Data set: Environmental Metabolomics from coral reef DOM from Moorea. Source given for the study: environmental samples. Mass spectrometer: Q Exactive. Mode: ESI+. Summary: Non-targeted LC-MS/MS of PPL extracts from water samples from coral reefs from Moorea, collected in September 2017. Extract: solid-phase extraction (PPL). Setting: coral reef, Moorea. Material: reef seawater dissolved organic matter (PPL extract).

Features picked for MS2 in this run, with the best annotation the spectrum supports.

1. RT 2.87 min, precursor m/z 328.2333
311.119 / 59
310.130 / 52
283.175 / 1000 (C12H27O7+ loss of C2H7N)
239.149 / 51 (C10H23O6+ loss of C4H11NO)
227.176 / 138
195.124 / 55 (C8H19O5+)
177.113 / 240 (C8H17O4+)
133.086 / 665 (C6H13O3+)
100.112 / 68
89.060 / 833 (C4H9O2+)
-> Ion C14H34NO7+, likely [M+NH4]+ of C14H30O7; structure open. Likely class: Organooxygen compounds. Confidence 0.96.

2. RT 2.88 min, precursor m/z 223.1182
205.135 / 91
144.035 / 143
133.086 / 65 (C6H13O3+ loss of C3H6O3)
117.055 / 1000 (C5H9O3+)
89.060 / 123 (C4H9O2+)
87.044 / 76 (C4H7O2+)
-> Ion C9H19O6+, likely [M+H]+ of C9H18O6; structure open. Confidence 0.97.

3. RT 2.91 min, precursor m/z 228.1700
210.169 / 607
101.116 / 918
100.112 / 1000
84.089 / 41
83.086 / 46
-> Unknown.

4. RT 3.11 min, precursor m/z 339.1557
339.156 / 1000 (C16H23N2O6+ precursor)
322.131 / 68
321.145 / 411 (C16H21N2O5+ loss of H2O)
321.106 / 94
307.129 / 114 (C15H19N2O5+ loss of CH4O)
303.134 / 235 (C16H19N2O4+ loss of 2 H2O)
293.142 / 38
293.116 / 40
289.118 / 72 (C15H17N2O4+ loss of CH6O2)
279.133 / 48
275.138 / 48
261.122 / 48
173.096 / 40 (C12H13O+)
124.076 / 38 (C7H10NO+)
-> Composition C16H23N2O6+; not identified further. Confidence 0.94.
Ranked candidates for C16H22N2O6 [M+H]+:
  Pyriferine b, C=C1CCC(OC)C(=O)C1=C(O)C1(C)NC(=O)CCC(N)C(=O)O1, p=0.13
  other, p=0.87

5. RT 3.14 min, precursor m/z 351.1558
351.156 / 1000 (C17H23N2O6+ precursor)
334.129 / 63 (C17H20NO6+ loss of NH3)
333.145 / 303 (C17H21N2O5+ loss of H2O)
333.105 / 65
319.129 / 139 (C16H19N2O5+ loss of CH4O)
315.131 / 59
307.165 / 35 (C16H23N2O4+ loss of CO2)
305.148 / 54
301.118 / 93 (C16H17N2O4+ loss of CH6O2)
291.134 / 59 (C15H19N2O4+ loss of C2H4O2)
273.124 / 43 (C15H17N2O3+ loss of C2H6O3)
159.065 / 50 (C7H11O4+)
111.044 / 37 (C6H7O2+)
99.044 / 35 (C5H7O2+)
-> Ion C17H23N2O6+, likely [M+H]+ of C17H22N2O6; structure open. Confidence 0.83.
Ranked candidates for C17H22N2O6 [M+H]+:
  NC1C2C(CC(=O)O)OCC=C3CN4CCC1(C(=O)C(=O)O)C4CC32, p=0.12
  other, p=0.88

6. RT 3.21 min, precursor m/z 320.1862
320.186 / 1000 (C18H26NO4+ precursor)
303.135 / 13
302.176 / 30 (C18H24NO3+ loss of H2O)
302.142 / 26
288.143 / 12
257.152 / 13
221.095 / 15
176.144 / 25 (C12H18N+)
174.092 / 28 (C11H12NO+)
173.093 / 16
135.044 / 11 (C8H7O2+)
130.087 / 11 (C6H12NO2+)
120.081 / 11 (C8H10N+)
84.081 / 10 (C5H10N+)
-> Composition C18H26NO4+; not identified further. Confidence 0.97.

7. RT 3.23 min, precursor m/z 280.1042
280.104 / 861 (C11H14N5O4+ precursor)
262.107 / 65
248.077 / 126 (C10H10N5O3+ loss of CH4O)
220.083 / 400 (C9H10N5O2+ loss of C2H4O2)
206.067 / 154 (C8H8N5O2+ loss of C3H6O2)
188.057 / 1000 (C8H6N5O+ loss of C3H8O3)
160.062 / 42 (C7H6N5+)
148.096 / 147
147.092 / 85 (C9H11N2+)
136.062 / 345 (C5H6N5+)
113.024 / 129 (C5H5O3+)
-> Ion C11H14N5O4+, likely [M+H]+ of C11H13N5O4; structure open. Likely class: Carboxylic acids and derivatives. Confidence 0.97.
Ranked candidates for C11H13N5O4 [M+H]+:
  COC(=O)CC(Nc1ncnc2nc[nH]c12)C(=O)OC (in silico), p=0.17
  other, p=0.83

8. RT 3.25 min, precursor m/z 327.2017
327.200 / 112 (C14H31O8+ precursor)
177.113 / 104 (C8H17O4+)
133.086 / 545 (C6H13O3+)
89.060 / 1000 (C4H9O2+)
-> C14H30O8, seen as [M+H]+; assigned to heptaethylene glycol, OCCOCCOCCOCCOCCOCCOCCO. Likely class: Organooxygen compounds. Confidence 0.97.
Ranked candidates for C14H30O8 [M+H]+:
  heptaethylene glycol, OCCOCCOCCOCCOCCOCCOCCO, p=0.97
  other, p=0.03

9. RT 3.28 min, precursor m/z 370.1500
370.153 / 698 (C17H24NO8+ precursor)
353.125 / 1000 (C17H21O8+ loss of NH3)
352.138 / 488 (C17H22NO7+ loss of H2O)
352.098 / 278
338.126 / 262
335.151 / 315
335.113 / 693 (C17H19O7+ loss of H2O + NH3)
334.130 / 285 (C17H20NO6+ loss of 2 H2O)
317.139 / 314
317.102 / 507 (C17H17O6+ loss of 2 H2O + NH3)
307.119 / 438 (C16H19O6+ loss of CH5NO2)
289.107 / 465 (C16H17O5+ loss of CH7NO3)
271.097 / 265 (C16H15O4+ loss of CH9NO4)
89.060 / 270 (C4H9O2+)
-> Composition C17H24NO8+; not identified further. Confidence 1.00.

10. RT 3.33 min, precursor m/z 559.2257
499.205 / 223 (C21H31N4O10+ loss of C2H4O2)
273.108 / 130 (C11H17N2O6+)
269.114 / 165 (C12H17N2O5+)
255.098 / 338 (C11H15N2O5+)
227.103 / 293 (C10H15N2O4+)
210.077 / 334 (C10H12NO4+)
195.077 / 102 (C9H11N2O3+)
182.082 / 770 (C9H12NO3+)
168.066 / 170 (C8H10NO3+)
161.092 / 130 (C6H13N2O3+)
150.055 / 468 (C8H8NO2+)
144.066 / 1000 (C6H10NO3+)
122.060 / 211 (C7H8NO+)
84.045 / 404 (C4H6NO+)
-> Ion C23H35N4O12+, likely [M+H]+ of C23H34N4O12; structure open. Confidence 0.90.

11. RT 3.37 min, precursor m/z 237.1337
205.108 / 60 (C9H17O5+ loss of CH4O)
131.071 / 62 (C6H11O3+)
117.055 / 58 (C5H9O3+)
99.044 / 1000 (C5H7O2+)
89.060 / 123 (C4H9O2+)
87.044 / 227 (C4H7O2+)
-> Composition C10H21O6+; not identified further. Likely class: Carboxylic acids and derivatives. Confidence 1.00.

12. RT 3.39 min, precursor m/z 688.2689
273.108 / 171 (C11H17N2O6+)
269.113 / 166 (C12H17N2O5+)
255.098 / 471 (C11H15N2O5+)
241.082 / 223 (C10H13N2O5+)
227.103 / 221 (C10H15N2O4+)
210.077 / 295 (C10H12NO4+)
182.082 / 698 (C9H12NO3+)
168.066 / 255 (C8H10NO3+)
161.092 / 167 (C6H13N2O3+)
150.055 / 478 (C8H8NO2+)
144.066 / 1000 (C6H10NO3+)
130.050 / 195 (C5H8NO3+)
122.060 / 226 (C7H8NO+)
84.045 / 362 (C4H6NO+)
-> Ion C28H42N5O15+, likely [M+H]+ of C28H41N5O15; structure open. Confidence 0.90.

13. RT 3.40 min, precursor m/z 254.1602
237.134 / 201 (C10H21O6+ loss of NH3)
205.107 / 239 (C9H17O5+ loss of CH7NO)
133.086 / 69 (C6H13O3+)
131.070 / 98 (C6H11O3+)
117.055 / 69 (C5H9O3+)
99.044 / 1000 (C5H7O2+)
89.060 / 105 (C4H9O2+)
87.044 / 186 (C4H7O2+)
-> Ion C10H24NO6+, likely [M+NH4]+ of C10H20O6; structure open. Confidence 0.98.
Ranked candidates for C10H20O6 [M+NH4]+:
  methyl 3-[2-[2-(2-hydroxyethoxy)ethoxy]ethoxy]propanoate, COC(=O)CCOCCOCCOCCO, p=0.21
  COCCOC(=O)CCOCCOCCO (in silico), p=0.03
  other, p=0.76

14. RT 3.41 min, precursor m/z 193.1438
175.075 / 80
161.071 / 111
151.087 / 172
147.081 / 183
133.065 / 91
129.070 / 104
129.029 / 73
127.033 / 226
119.086 / 158
117.091 / 1000 (C6H13O2+ loss of C3H8O2)
117.055 / 215
105.070 / 188 (C8H9+ loss of CH12O4)
99.081 / 121 (C6H11O+ loss of C3H10O3)
91.054 / 158 (C7H7+)
-> Ion C9H21O4+, likely [M+H]+ of C9H20O4; structure open. Confidence 0.94.

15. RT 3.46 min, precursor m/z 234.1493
234.150 / 1000 (C14H20NO2+ precursor)
216.177 / 12
216.139 / 18 (C14H18NO+ loss of H2O)
216.102 / 27
198.161 / 21
189.102 / 19
188.107 / 13 (C12H14NO+ loss of C2H6O)
174.128 / 21 (C12H16N+ loss of C2H4O2)
174.091 / 38 (C11H12NO+ loss of C3H8O)
167.071 / 14
139.076 / 11 (C8H11O2+ loss of C6H9N)
125.060 / 21 (C7H9O2+)
105.070 / 16 (C8H9+)
97.065 / 15 (C6H9O+)
-> Composition C14H20NO2+; not identified further. Confidence 0.98.

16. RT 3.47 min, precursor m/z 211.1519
211.152 / 1000 (C13H23S+ precursor)
177.164 / 43 (C13H21+ loss of H2S)
155.089 / 30 (C9H15S+ loss of C4H8)
141.074 / 61 (C8H13S+ loss of C5H10)
135.117 / 33 (C10H15+ loss of C3H8S)
129.073 / 105 (C7H13S+ loss of C6H10)
121.101 / 78 (C9H13+ loss of C4H10S)
115.058 / 55 (C6H11S+ loss of C7H12)
109.101 / 40 (C8H13+)
107.086 / 66 (C8H11+)
101.042 / 91 (C5H9S+)
95.086 / 117 (C7H11+)
93.070 / 51 (C7H9+)
81.070 / 90 (C6H9+)
-> Composition C13H23S+; not identified further. Confidence 0.99.

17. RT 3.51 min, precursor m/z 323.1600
323.161 / 1000 (C16H23N2O5+ precursor)
306.135 / 63 (C16H20NO5+ loss of NH3)
305.149 / 412 (C16H21N2O4+ loss of H2O)
305.111 / 133
291.134 / 141 (C15H19N2O4+ loss of CH4O)
291.098 / 68
287.136 / 66
277.115 / 68
273.124 / 419 (C15H17N2O3+ loss of CH6O2)
249.124 / 43 (C13H17N2O3+ loss of C3H6O2)
245.131 / 71
237.125 / 45 (C12H17N2O3+ loss of C4H6O2)
231.103 / 42 (C14H15O3+ loss of C2H8N2O2)
157.101 / 39 (C12H13+)
-> Tentative composition C16H23N2O5+. Confidence 0.81.

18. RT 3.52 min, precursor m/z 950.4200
747.337 / 133
419.215 / 127 (C17H31N4O8+)
316.151 / 579
301.140 / 103
276.155 / 305
239.103 / 175 (C11H15N2O4+)
213.123 / 119 (C10H17N2O3+)
186.077 / 122
173.092 / 1000 (C7H13N2O3+)
168.066 / 207 (C8H10NO3+)
144.066 / 238 (C6H10NO3+)
138.055 / 402 (C7H8NO2+)
128.071 / 500 (C6H10NO2+)
126.055 / 93 (C6H8NO2+)
-> Ion C39H64N7O20+, likely [M+H]+ of C39H63N7O20; structure open. Likely class: Carboxylic acids and derivatives. Confidence 0.99.

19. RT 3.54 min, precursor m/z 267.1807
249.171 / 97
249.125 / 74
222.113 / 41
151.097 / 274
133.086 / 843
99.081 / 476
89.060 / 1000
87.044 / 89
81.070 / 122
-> No annotation.

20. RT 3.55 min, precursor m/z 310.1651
310.166 / 374 (C16H24NO5+ precursor)
251.092 / 53 (C13H15O5+ loss of C3H9N)
99.044 / 1000 (C5H7O2+)
-> Tentative composition C16H24NO5+. Confidence 0.80.

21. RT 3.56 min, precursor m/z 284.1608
284.161 / 1000 (C13H22N3O4+ precursor)
266.151 / 236 (C13H20N3O3+ loss of H2O)
266.103 / 22
252.137 / 28
248.141 / 48 (C13H18N3O2+ loss of 2 H2O)
240.136 / 22
224.165 / 25
224.103 / 24 (C10H14N3O3+ loss of C3H8O)
222.161 / 36 (C12H20N3O+ loss of CH2O3)
170.093 / 89 (C7H12N3O2+)
156.077 / 32 (C6H10N3O2+)
133.086 / 28 (C6H13O3+)
110.072 / 23 (C5H8N3+)
89.060 / 32 (C4H9O2+)
-> Tentative composition C13H22N3O4+. Confidence 0.85.

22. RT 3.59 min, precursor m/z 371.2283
371.228 / 52 (C16H35O9+ precursor)
177.113 / 133 (C8H17O4+)
133.086 / 604 (C6H13O3+)
89.060 / 1000 (C4H9O2+)
87.044 / 46 (C4H7O2+)
-> C16H34O9, seen as [M+H]+; assigned to Octaethylene glycol, OCCOCCOCCOCCOCCOCCOCCOCCO. Likely class: Organooxygen compounds. Confidence 0.91.
Ranked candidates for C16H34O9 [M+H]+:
  Octaethylene glycol, OCCOCCOCCOCCOCCOCCOCCOCCO, p=0.91
  other, p=0.09

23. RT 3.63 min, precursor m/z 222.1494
222.149 / 1000 (C13H20NO2+ precursor)
208.097 / 33
204.139 / 258 (C13H18NO+ loss of H2O)
204.102 / 117
194.118 / 59 (C11H16NO2+ loss of C2H4)
190.123 / 46 (C12H16NO+ loss of CH4O)
190.086 / 57
179.106 / 45 (C11H15O2+ loss of C2H5N)
176.143 / 50 (C12H18N+ loss of CH2O2)
176.107 / 54 (C11H14NO+ loss of C2H6O)
163.076 / 55 (C10H11O2+ loss of C3H9N)
162.091 / 39 (C10H12NO+ loss of C3H8O)
150.092 / 114 (C9H12NO+ loss of C4H8O)
108.081 / 62 (C7H10N+)
-> Composition C13H20NO2+; not identified further. Confidence 0.99.

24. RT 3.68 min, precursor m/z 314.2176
297.191 / 514 (C13H29O7+ loss of NH3)
297.134 / 179
297.097 / 94
296.113 / 166
282.097 / 112
279.123 / 191
236.091 / 102
195.051 / 88
182.081 / 94
177.113 / 121
147.102 / 332 (C7H15O3+)
133.086 / 476 (C6H13O3+)
103.075 / 1000 (C5H11O2+)
89.060 / 633 (C4H9O2+)
-> Ion C13H32NO7+, likely [M+NH4]+ of C13H28O7; structure open. Confidence 0.97.
Ranked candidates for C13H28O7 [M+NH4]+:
  hexaethylene glycol monomethyl ether, COCCOCCOCCOCCOCCOCCO, p=0.46
  other, p=0.54

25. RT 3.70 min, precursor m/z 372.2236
372.219 / 297 (C15H34NO9+ precursor)
355.140 / 114
337.129 / 187
337.092 / 63
319.119 / 111
309.134 / 65
291.123 / 96
273.113 / 71
161.081 / 72 (C7H13O4+)
133.086 / 77 (C6H13O3+)
117.055 / 146 (C5H9O3+)
101.060 / 371 (C5H9O2+)
99.044 / 1000 (C5H7O2+)
89.060 / 100 (C4H9O2+)
-> Ion C15H34NO9+, likely [M+NH4]+ of C15H30O9; structure open. Likely class: Carboxylic acids and derivatives. Confidence 0.95.

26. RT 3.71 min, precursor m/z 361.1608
186.076 / 94 (C8H12NO4+)
176.092 / 140 (C7H14NO4+)
168.066 / 184 (C8H10NO3+)
144.066 / 250 (C6H10NO3+)
138.055 / 1000 (C7H8NO2+)
126.055 / 142 (C6H8NO2+)
116.071 / 91 (C5H10NO2+)
104.071 / 45 (C4H10NO2+)
98.060 / 52 (C5H8NO+)
96.045 / 59 (C5H6NO+)
-> Tentative composition C15H25N2O8+. Confidence 0.62.
Ranked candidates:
  COC(=O)C(C)NC(=O)C(C)OC1C(O)C2COC(O2)C1NC(C)=O as [M+H]+ (in silico), p=0.09
  COC(=O)C(C)NC(=O)C(C)OC1C(O)C(CO)OC(O)C1NC(C)=O as [M+H-H2O]+ (in silico), p=0.04
  other, p=0.87

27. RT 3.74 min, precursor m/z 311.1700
293.148 / 49
233.130 / 40
161.081 / 46 (C7H13O4+)
133.086 / 115 (C6H13O3+)
117.055 / 1000 (C5H9O3+)
89.060 / 285 (C4H9O2+)
-> Composition C13H27O8+; not identified further. Likely class: Carboxylic acids and derivatives. Confidence 1.00.

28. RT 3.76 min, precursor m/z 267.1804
249.161 / 208
249.130 / 95
204.139 / 247
187.133 / 125 (C10H19O3+ loss of C2H8O3)
161.118 / 90 (C8H17O3+)
143.107 / 761 (C8H15O2+)
138.091 / 105
131.107 / 91 (C7H15O2+)
107.070 / 137 (C4H11O3+)
99.081 / 1000 (C6H11O+)
89.060 / 443 (C4H9O2+)
87.044 / 327 (C4H7O2+)
83.086 / 116 (C6H11+)
81.070 / 479 (C6H9+)
-> Ion C12H27O6+, likely [M+H]+ of C12H26O6; structure open. Likely class: Organooxygen compounds. Confidence 0.99.

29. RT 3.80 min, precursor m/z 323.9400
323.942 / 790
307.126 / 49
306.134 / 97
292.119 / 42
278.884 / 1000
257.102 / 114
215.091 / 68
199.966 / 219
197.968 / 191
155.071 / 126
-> No annotation.

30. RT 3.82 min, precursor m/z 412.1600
412.158 / 399 (C19H26NO9+ precursor)
395.133 / 836 (C19H23O9+ loss of NH3)
394.148 / 475
377.161 / 550
377.124 / 1000 (C19H21O8+ loss of H2O + NH3)
359.150 / 527
359.113 / 614 (C19H19O7+ loss of 2 H2O + NH3)
349.130 / 485 (C18H21O7+ loss of CH5NO2)
331.155 / 406
331.118 / 704 (C18H19O6+ loss of CH7NO3)
313.143 / 388
313.107 / 364 (C18H17O5+ loss of CH9NO4)
285.113 / 269 (C17H17O4+)
271.098 / 271 (C16H15O4+)
-> Composition C19H26NO9+; not identified further. Confidence 0.99.

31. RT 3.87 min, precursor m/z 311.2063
311.205 / 422 (C14H31O7+ precursor)
294.135 / 109
293.196 / 55 (C14H29O6+ loss of H2O)
293.149 / 99
279.135 / 42
279.098 / 46
195.123 / 181 (C8H19O5+)
177.113 / 167 (C8H17O4+)
133.086 / 375 (C6H13O3+)
107.070 / 57 (C4H11O3+)
99.081 / 456 (C6H11O+)
89.060 / 1000 (C4H9O2+)
87.044 / 70 (C4H7O2+)
81.070 / 109 (C6H9+)
-> Ion C14H31O7+, likely [M+H]+ of C14H30O7; structure open. Confidence 0.96.
Ranked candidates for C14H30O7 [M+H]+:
  CCC(CO)(CO)COCCOCCOCCOCCO, p=0.49
  other, p=0.51

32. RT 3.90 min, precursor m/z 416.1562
399.123 / 146
381.157 / 168
381.118 / 324 (C18H21O9+ loss of H2O + NH3)
363.145 / 167
363.107 / 174 (C18H19O8+ loss of 2 H2O + NH3)
353.124 / 187 (C17H21O8+ loss of CH5NO2)
345.135 / 101
335.150 / 138
335.113 / 201 (C17H19O7+ loss of CH7NO3)
317.139 / 130
317.102 / 114 (C17H17O6+ loss of CH9NO4)
117.055 / 137 (C5H9O3+)
99.044 / 1000 (C5H7O2+)
89.060 / 132 (C4H9O2+)
-> Ion C18H26NO10+, likely [M+NH4]+ of C18H22O10; structure open. Confidence 0.96.

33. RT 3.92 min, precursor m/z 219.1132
219.114 / 162 (C12H15N2O2+ precursor)
202.087 / 47 (C12H12NO2+ loss of NH3)
201.103 / 171 (C12H13N2O+ loss of H2O)
177.103 / 376 (C10H13N2O+ loss of C2H2O)
160.076 / 1000 (C10H10NO+ loss of C2H5NO)
159.092 / 661 (C10H11N2+ loss of C2H4O2)
132.081 / 53 (C9H10N+ loss of C3H5NO2)
-> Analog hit: C5:0 Serotonin | CCCCC(=O)NCCc1c[nH]c2ccc(O)cc12 | [M+H]+ | delta -42.0470 | -C3H6. So [M+H]+ of C12H14N2O2.
